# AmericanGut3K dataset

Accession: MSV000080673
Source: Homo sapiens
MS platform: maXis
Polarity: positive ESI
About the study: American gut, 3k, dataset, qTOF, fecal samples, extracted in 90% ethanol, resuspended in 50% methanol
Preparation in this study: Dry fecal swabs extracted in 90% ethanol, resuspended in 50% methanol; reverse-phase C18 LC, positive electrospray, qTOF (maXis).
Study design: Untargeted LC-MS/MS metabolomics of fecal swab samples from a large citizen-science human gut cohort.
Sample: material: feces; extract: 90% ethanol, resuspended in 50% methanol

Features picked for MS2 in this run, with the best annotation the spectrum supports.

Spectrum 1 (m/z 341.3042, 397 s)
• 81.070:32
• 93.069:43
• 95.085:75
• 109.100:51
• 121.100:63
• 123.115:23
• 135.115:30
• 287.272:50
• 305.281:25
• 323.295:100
C21H41O3+; most likely C21H40O3 as [M+H]+. No structure assigned. (p = 0.97).
Possible structures for C21H40O3 [M+H]+ (probability): henicosa-12,15-diene-1,2,4-triol, CCCCCC=CCC=CCCCCCCCC(O)CC(O)CO (27%) | henicosa-12,15-diene-1,2,3-triol, CCCCCC=CCC=CCCCCCCCCC(O)C(O)CO (5%) | not listed (68%)
Assigned peaks: 323.295 C21H39O2+ (loss of H2O) | 305.281 C21H37O+ (loss of 2 H2O) | 287.272 C21H35+ (loss of 3 H2O) | 121.100 C9H13+ | 109.100 C8H13+ | 95.085 C7H11+ | 93.069 C7H9+ | 81.070 C6H9+

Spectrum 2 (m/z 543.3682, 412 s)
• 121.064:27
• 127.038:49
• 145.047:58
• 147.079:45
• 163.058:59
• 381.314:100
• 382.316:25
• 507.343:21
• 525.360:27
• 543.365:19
The ion is C33H51O6+. (p = 0.95).
Assigned peaks: 543.365 precursor | 507.343 C33H47O4+ (loss of 2 H2O) | 381.314 C27H41O+ | 147.079 C10H11O+ | 127.038 C6H7O3+ | 121.064 C8H9O+

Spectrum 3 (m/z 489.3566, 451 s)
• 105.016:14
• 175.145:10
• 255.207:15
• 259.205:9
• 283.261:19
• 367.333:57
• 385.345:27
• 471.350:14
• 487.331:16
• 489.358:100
The ion is C30H49O5+. (p = 0.93).
Assigned peaks: 489.358 precursor | 385.345 C27H45O+ | 367.333 C27H43+ | 283.261 C18H35O2+ | 259.205 C18H27O+
